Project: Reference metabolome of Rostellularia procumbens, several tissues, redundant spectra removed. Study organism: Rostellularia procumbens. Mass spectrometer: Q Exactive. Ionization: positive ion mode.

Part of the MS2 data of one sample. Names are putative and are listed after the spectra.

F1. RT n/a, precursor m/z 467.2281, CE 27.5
[pk 69.0343 63.9 "C4H5O+" / pk 79.0550 46.1 "C6H7+" / pk 81.0342 48.8 "C5H5O+" / pk 81.0706 100.0 "C6H9+" / pk 85.0291 89.3 "C4H5O2+" / pk 87.0083 43.2 "C3H3O3+" / pk 91.0549 44.9 "C7H7+" / pk 93.0705 87.3 "C7H9+" / pk 95.0498 40.2 "C6H7O+" / pk 95.0861 67.7 "C7H11+" / pk 105.0704 95.2 "C8H9+" / pk 107.0859 77.1 "C8H11+" / pk 119.0858 64.1 "C9H11+" / pk 121.1015 48.1 "C9H13+" / pk 127.0392 52.5 "C6H7O3+" / pk 131.0856 47.4 "C10H11+" / pk 133.1012 54.3 "C10H13+" / pk 135.1169 42.6 "C10H15+" / pk 145.1012 78.3 "C11H13+" / pk 159.1170 56.6 "C12H15+" / pk 161.1327 53.0 "C12H17+" / pk 201.1638 69.6 "C15H21+"]
F2. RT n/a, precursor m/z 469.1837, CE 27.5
[pk 56.9656 1.1 / pk 79.0549 0.5 / pk 83.0110 0.6 "C2H4NaO2+" / pk 135.0441 2.9 "C8H7O2+" / pk 147.0436 0.6 "C9H7O2+" / pk 169.1047 0.5 / pk 181.0867 1.2 "C10H13O3+" / pk 196.9846 0.5 / pk 276.9915 0.5 / pk 379.0473 0.8 / pk 397.0588 4.3 / pk 409.1625 13.9 "C22H26NaO6+ (loss of C2H4O2)" / pk 409.2164 0.8 / pk 410.1647 0.9 / pk 415.0726 1.0 / pk 433.0790 1.8 / pk 445.0818 0.8 / pk 469.1837 100.0 "C24H30NaO8+ precursor"]
F3. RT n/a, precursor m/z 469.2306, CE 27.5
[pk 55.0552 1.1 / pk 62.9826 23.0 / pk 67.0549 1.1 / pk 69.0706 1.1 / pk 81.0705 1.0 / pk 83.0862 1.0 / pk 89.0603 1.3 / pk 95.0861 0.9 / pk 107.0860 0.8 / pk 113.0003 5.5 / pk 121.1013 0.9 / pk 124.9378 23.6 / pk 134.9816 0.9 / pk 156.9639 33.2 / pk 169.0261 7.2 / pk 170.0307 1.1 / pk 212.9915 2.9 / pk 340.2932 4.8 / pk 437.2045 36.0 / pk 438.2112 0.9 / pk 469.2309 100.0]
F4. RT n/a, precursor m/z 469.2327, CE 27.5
[pk 55.0552 4.1 "C4H7+" / pk 57.0344 3.3 "C3H5O+" / pk 67.0550 14.2 "C5H7+" / pk 69.0705 2.4 "C5H9+" / pk 79.0549 8.4 "C6H7+" / pk 81.0706 12.3 "C6H9+" / pk 91.0548 4.1 "C7H7+" / pk 93.0704 8.3 "C7H9+" / pk 95.0861 10.3 "C7H11+" / pk 105.0702 2.1 "C8H9+" / pk 107.0859 3.3 "C8H11+" / pk 109.1017 2.5 "C8H13+" / pk 121.1015 2.2 "C9H13+" / pk 131.0856 1.5 / pk 134.9818 38.6 "CH5NaO4P+" / pk 135.1168 1.5 / pk 209.0187 2.7 "C4H11NaO6P+" / pk 335.2579 12.9 "C21H35O3+" / pk 357.2406 6.7 / pk 375.2505 2.5 "C21H36NaO4+ (loss of CH3O3P)" / pk 451.2181 2.5 / pk 469.2325 100.0 "C22H39NaO7P+ precursor"]
F5. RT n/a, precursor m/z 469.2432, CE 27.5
[pk 69.0343 47.2 "C4H5O+" / pk 81.0341 52.0 "C5H5O+" / pk 81.0705 59.5 "C6H9+" / pk 85.0290 75.0 "C4H5O2+" / pk 87.0083 39.0 "C3H3O3+" / pk 91.0548 30.2 "C7H7+" / pk 93.0704 47.3 "C7H9+" / pk 95.0860 44.5 "C7H11+" / pk 97.0289 33.0 "C5H5O2+" / pk 105.0702 97.0 "C8H9+" / pk 107.0859 100.0 "C8H11+" / pk 109.0288 40.1 "C6H5O2+" / pk 109.1015 36.1 "C8H13+" / pk 119.0857 65.7 "C9H11+" / pk 121.1014 30.0 "C9H13+" / pk 127.0390 59.3 "C6H7O3+" / pk 133.1012 42.4 "C10H13+" / pk 135.1168 38.3 "C10H15+" / pk 147.1168 51.1 "C11H15+" / pk 159.0289 26.4 "C6H7O5+" / pk 163.1482 30.5 "C12H19+" / pk 203.1794 72.3 "C15H23+"]
F6. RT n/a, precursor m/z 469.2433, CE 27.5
[pk 55.0550 16.4 "C4H7+" / pk 67.0550 37.0 "C5H7+" / pk 69.0706 16.4 "C5H9+" / pk 79.0550 16.2 "C6H7+" / pk 81.0705 44.8 "C6H9+" / pk 85.0290 20.7 "C4H5O2+" / pk 91.0548 32.3 "C7H7+" / pk 93.0704 100.0 "C7H9+" / pk 95.0497 12.3 "C6H7O+" / pk 95.0860 49.5 "C7H11+" / pk 105.0702 50.7 "C8H9+" / pk 107.0859 55.3 "C8H11+" / pk 109.1015 78.8 "C8H13+" / pk 111.0807 25.4 "C7H11O+" / pk 119.0859 44.1 "C9H11+" / pk 121.1013 24.1 "C9H13+" / pk 127.0390 12.6 "C6H7O3+" / pk 133.1013 24.8 "C10H13+" / pk 135.1169 40.7 "C10H15+" / pk 147.1168 48.7 "C11H15+" / pk 161.1326 12.4 "C12H17+" / pk 203.1796 33.7 "C15H23+"]
F7. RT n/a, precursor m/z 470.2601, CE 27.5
[pk 53.0394 2.0 / pk 55.0187 2.6 / pk 55.0551 8.8 "C4H7+" / pk 57.0344 6.3 "C3H5O+" / pk 61.0293 8.5 "C2H5O2+" / pk 69.0343 17.5 "C4H5O+" / pk 69.0707 54.9 "C5H9+" / pk 73.0292 2.5 / pk 81.0342 5.8 "C5H5O+" / pk 81.0704 2.4 / pk 85.0291 100.0 "C4H5O2+" / pk 87.0447 3.2 / pk 91.0396 4.2 "C3H7O3+" / pk 97.0290 20.9 "C5H5O2+" / pk 97.0653 2.3 / pk 99.0448 4.7 "C5H7O2+" / pk 109.0286 8.7 "C6H5O2+" / pk 111.1172 27.7 "C8H15+" / pk 127.0392 25.9 "C6H7O3+" / pk 145.0496 45.1 "C6H9O4+" / pk 163.0602 25.7 "C6H11O5+" / pk 260.1000 2.1]
F8. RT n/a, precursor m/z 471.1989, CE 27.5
[pk 67.0550 0.8 "C5H7+" / pk 74.0968 0.7 / pk 81.0704 2.2 "C6H9+" / pk 95.0857 1.0 "C7H11+" / pk 98.9844 0.8 / pk 109.1014 1.1 "C8H13+" / pk 140.0682 3.8 / pk 151.0752 1.5 "C9H11O2+" / pk 167.0706 2.5 "C9H11O3+" / pk 214.9660 0.8 / pk 224.1110 1.2 / pk 242.1211 0.7 / pk 345.1478 0.7 / pk 387.7027 0.8 / pk 411.1776 15.9 "C22H28NaO6+ (loss of C2H4O2)" / pk 456.1710 1.0 / pk 471.1985 100.0 "C24H32NaO8+ precursor"]

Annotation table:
F1 (467.2281): Composition C24H35O9+; not identified further.
F2 (469.1837): Composition C24H30NaO8+; not identified further.
F3 (469.2306): No confident match or formula.
F4 (469.2327): Ion C22H39NaO7P+, likely [M+Na]+ of C22H39O7P; structure open.
F5 (469.2432): Composition C24H37O9+; not identified further.
F6 (469.2433): Composition C24H37O9+; not identified further.
F7 (470.2601): Ion C20H40NO11+, likely [M+NH4]+ of C20H36O11; structure open. Class: Fatty Acyls.
F8 (471.1989): Composition C24H32NaO8+; not identified further.
Structure candidates for C24H32O8 [M+Na]+, most likely first: 5% maoecrystal J, C=C1C(=O)C23CC1CCC2C12CCC(OC(C)=O)C(C)(COC(C)=O)C1C(O)C3(O)OC2; 4% Lophanthoidin B, CC(=O)OCC(C)C1=C(O)C2=C(C(=O)C1=O)C1(C)CCCC(C)(C)C1C(O)C2OC(C)=O; 4% CC(=O)OC1CC2C(C)(CCC3=CC(=O)OC3)C(C)CCC23C(OC(C)=O)OCC32OC12; 87% none of these
